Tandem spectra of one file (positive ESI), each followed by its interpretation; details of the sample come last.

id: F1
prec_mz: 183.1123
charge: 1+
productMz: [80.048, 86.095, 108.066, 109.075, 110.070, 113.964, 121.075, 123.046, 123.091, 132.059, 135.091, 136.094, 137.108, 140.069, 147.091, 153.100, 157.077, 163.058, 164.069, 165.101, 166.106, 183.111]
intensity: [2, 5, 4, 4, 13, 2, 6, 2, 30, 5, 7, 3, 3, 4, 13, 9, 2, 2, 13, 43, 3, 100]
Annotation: Composition C9H15N2O2+; not identified further. tR 51 s.
Assigned peaks: 183.111: C9H15N2O2+ precursor | 165.101: C9H13N2O+ (loss of H2O) | 153.100: C8H13N2O+ (loss of CH2O) | 147.091: C9H11N2+ (loss of 2 H2O) | 140.069: C7H10NO2+ (loss of C2H5N) | 137.108: C8H13N2+ (loss of CH2O2) | 135.091: C8H11N2+ (loss of CH4O2) | 123.091: C7H11N2+ (loss of C2H4O2) | 121.075: C7H9N2+ (loss of C2H6O2) | 109.075: C6H9N2+ (loss of C3H6O2) | 86.095: C5H12N+ (loss of C4H3NO2) | 80.048: C5H6N+ (loss of C4H9NO2)

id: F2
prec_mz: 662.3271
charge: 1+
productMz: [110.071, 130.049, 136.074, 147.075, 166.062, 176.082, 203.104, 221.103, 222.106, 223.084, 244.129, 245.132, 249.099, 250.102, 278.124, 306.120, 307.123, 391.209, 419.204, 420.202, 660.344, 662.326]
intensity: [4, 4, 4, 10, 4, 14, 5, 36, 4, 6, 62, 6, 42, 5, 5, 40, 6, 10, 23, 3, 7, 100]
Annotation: Likely formula C29H43N9O9 ([M+H]+, ion C29H44N9O9+). tR 131 s.
Chance of each structure for C29H43N9O9 [M+H]+: CCC(C)C(NC(=O)CNC(=O)C(Cc1cnc[nH]1)NC(=O)C1CCC(=O)N1)C(=O)N1CCCC1C(=O)NC(CCC(N)=O)C(=O)O (in silico) (8%) | CC(C)CC(NC(=O)CNC(=O)C(Cc1cnc[nH]1)NC(=O)C1CCC(=O)N1)C(=O)N1CCCC1C(=O)NC(CCC(N)=O)C(=O)O (in silico) (3%) | other (89%)
Assigned peaks: 662.326: C29H44N9O9+ precursor | 147.075: C5H11N2O3+ | 136.074: C8H10NO+ | 130.049: C5H8NO3+ | 110.071: C5H8N3+

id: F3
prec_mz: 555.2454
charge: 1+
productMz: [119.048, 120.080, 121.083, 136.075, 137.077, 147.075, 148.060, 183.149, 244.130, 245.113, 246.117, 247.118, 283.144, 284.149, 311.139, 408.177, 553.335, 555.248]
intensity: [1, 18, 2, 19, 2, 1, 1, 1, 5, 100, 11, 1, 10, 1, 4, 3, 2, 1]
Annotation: Likely formula C28H34N4O8 ([M+H]+, ion C28H35N4O8+). tR 139 s.
Chance of each structure for C28H34N4O8 [M+H]+: NC(Cc1ccccc1)C(=O)NC(Cc1ccc(O)cc1)C(=O)N1CCCC1C(=O)NC(CCC(=O)O)C(=O)O (in silico) (20%) | NC(Cc1ccc(O)cc1)C(=O)NC(Cc1ccccc1)C(=O)N1CCCC1C(=O)NC(CCC(=O)O)C(=O)O (in silico) (3%) | other (77%)
Assigned peaks: 555.248: C28H35N4O8+ precursor | 136.075: C8H10NO+ | 120.080: C8H10N+

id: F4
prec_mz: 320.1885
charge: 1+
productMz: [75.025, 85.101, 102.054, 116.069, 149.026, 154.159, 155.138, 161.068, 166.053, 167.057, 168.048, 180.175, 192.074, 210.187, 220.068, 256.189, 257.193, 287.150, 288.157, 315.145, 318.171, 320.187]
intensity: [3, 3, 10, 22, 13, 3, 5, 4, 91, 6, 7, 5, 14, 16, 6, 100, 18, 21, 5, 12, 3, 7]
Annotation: Likely formula C15H29NO4S ([M+H]+, ion C15H30NO4S+). tR 196 s.
Chance of each structure for C15H29NO4S [M+H]+: 2-(decanoylamino)-4-methylsulfinylbutanoic acid, CCCCCCCCCC(=O)NC(CCS(C)=O)C(=O)O (in silico) (16%) | other (84%)
Assigned peaks: 320.187: C15H30NO4S+ precursor | 256.189: C14H26NO3+ (loss of CH4OS) | 180.175: C12H22N+ (loss of C3H8O4S) | 168.048: C8H10NOS+ (loss of C7H20O3) | 166.053: C5H12NO3S+ (loss of C10H18O) | 149.026: C5H9O3S+ (loss of C10H21NO) | 116.069: C5H10NO2+ | 102.054: C4H8NO2+

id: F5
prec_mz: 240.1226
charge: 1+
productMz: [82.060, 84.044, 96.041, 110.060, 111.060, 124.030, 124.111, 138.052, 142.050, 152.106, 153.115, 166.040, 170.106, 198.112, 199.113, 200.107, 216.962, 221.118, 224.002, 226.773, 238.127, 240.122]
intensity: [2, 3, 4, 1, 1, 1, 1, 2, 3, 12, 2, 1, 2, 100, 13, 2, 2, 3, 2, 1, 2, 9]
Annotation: Likely formula C12H17NO4 ([M+H]+, ion C12H18NO4+). tR 197 s.
Assigned peaks: 240.122: C12H18NO4+ precursor | 198.112: C10H16NO3+ (loss of C2H2O) | 152.106: C9H14NO+ (loss of C3H4O3)

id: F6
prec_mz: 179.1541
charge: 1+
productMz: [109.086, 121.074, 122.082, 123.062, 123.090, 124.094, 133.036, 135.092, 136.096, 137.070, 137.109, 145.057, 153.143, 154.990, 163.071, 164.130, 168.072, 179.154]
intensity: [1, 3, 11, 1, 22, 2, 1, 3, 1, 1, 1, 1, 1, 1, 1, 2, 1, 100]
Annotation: Likely formula C11H18N2 ([M+H]+, ion C11H19N2+). tR 216 s.
Chance of each structure for C11H18N2 [M+H]+: Cc1cnc(C)c(CCC(C)C)n1 (48%) | 3,5-dimethyl-2-(3-methylbutyl)pyrazine, Cc1cnc(CCC(C)C)c(C)n1 (12%) | 5-Isopentyl-2,3-dimethylpyrazine, Cc1ncc(CCC(C)C)nc1C (4%) | other (36%)
Assigned peaks: 179.154: C11H19N2+ precursor | 135.092: C8H11N2+ (loss of C3H8) | 123.090: C7H11N2+ (loss of C4H8) | 121.074: C7H9N2+ (loss of C4H10)

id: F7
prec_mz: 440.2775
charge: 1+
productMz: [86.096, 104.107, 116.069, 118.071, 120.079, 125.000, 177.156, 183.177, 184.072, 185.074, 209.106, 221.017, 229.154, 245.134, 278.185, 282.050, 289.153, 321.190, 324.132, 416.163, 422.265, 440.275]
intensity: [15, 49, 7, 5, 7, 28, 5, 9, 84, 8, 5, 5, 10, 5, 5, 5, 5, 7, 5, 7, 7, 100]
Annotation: Fragments are those of a lysophosphatidylcholine. Mass fits LPC 12:0, C20H42NO7P, as [M+H]+. tR 218 s.
Assigned peaks: 440.275: C20H43NO7P+ precursor | 422.265: C20H41NO6P+ (loss of H2O) | 278.185: C13H29NO3P+ (loss of C7H14O4) | 221.017: C7H10O6P+ | 184.072: C5H15NO4P+ | 125.000: C2H6O4P+ | 120.079: C8H10N+ | 116.069: C5H10NO2+ | 104.107: C5H14NO+ | 86.096: C5H12N+

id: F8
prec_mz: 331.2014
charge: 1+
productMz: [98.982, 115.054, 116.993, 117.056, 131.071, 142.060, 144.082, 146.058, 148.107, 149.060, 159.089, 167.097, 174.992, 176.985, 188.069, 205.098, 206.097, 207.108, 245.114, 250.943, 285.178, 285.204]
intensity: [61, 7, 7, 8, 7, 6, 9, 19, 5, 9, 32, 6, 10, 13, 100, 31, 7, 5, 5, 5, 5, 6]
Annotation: Likely formula C19H26N2O3 ([M+H]+, ion C19H27N2O3+). Class: Carboxylic acids and derivatives. tR 222 s.
Chance of each structure for C19H26N2O3 [M+H]+: Trp-C8:0, CCCCCCCC(=O)NC(Cc1c[nH]c2ccccc12)C(=O)O (30%) | other (70%)
Assigned peaks: 245.114: C15H17O3+ (loss of C4H10N2) | 205.098: C16H13+ (loss of C3H14N2O3) | 188.069: C11H10NO2+ (loss of C8H17NO) | 149.060: C9H9O2+ (loss of C10H18N2O) | 146.058: C9H8NO+ (loss of C10H19NO2) | 131.071: C6H11O3+ | 115.054: C9H7+

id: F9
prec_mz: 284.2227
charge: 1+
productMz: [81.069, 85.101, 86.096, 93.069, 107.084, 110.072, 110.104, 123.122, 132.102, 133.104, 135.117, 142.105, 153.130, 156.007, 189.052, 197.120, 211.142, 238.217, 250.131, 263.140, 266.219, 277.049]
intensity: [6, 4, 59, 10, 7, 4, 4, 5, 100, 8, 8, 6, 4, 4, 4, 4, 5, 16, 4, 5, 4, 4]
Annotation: Composition C16H30NO3+; not identified further. tR 244 s.
Assigned peaks: 238.217: C15H28NO+ (loss of CH2O2) | 135.117: C10H15+ (loss of C6H15NO3) | 132.102: C6H14NO2+ (loss of C10H16O) | 107.084: C8H11+ (loss of C8H19NO3) | 93.069: C7H9+ (loss of C9H21NO3) | 86.096: C5H12N+ (loss of C11H18O3) | 85.101: C6H13+ (loss of C10H17NO3) | 81.069: C6H9+

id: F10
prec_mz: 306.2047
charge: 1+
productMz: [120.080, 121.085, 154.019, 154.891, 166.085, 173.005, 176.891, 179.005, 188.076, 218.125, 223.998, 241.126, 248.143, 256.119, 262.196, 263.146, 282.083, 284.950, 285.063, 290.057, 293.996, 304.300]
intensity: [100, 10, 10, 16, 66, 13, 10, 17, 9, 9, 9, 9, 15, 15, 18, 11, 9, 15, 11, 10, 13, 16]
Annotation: Composition C16H29NNaO3+; not identified further. This ion alone may not settle the call. tR 248 s.
Assigned peaks: 166.085: C9H12NO2+ (loss of C7H17NaO) | 120.080: C8H10N+ (loss of C8H19NaO3)

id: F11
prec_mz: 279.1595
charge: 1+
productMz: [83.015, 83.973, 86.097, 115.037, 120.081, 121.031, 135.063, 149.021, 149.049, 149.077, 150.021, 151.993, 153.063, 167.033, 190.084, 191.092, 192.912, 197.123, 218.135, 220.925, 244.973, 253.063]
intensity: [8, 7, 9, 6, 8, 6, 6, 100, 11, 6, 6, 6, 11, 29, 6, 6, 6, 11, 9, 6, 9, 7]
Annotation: Likely formula C16H22O4 ([M+H]+, ion C16H23O4+). Class: Benzene and substituted derivatives. tR 301 s.
Assigned peaks: 167.033: C8H7O4+ (loss of C8H16) | 149.021: C8H5O3+ (loss of C8H18O) | 135.063: C5H11O4+ (loss of C11H12) | 115.037: C5H7O3+ (loss of C11H16O)

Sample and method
Species named by the depositors: Escherichia coli
MS platform: maXis 4G
Sample: material: culture supernatant; extract: solid-phase extraction, methanol eluate; medium: tryptic soy broth
Title: AMG Bloom Attack
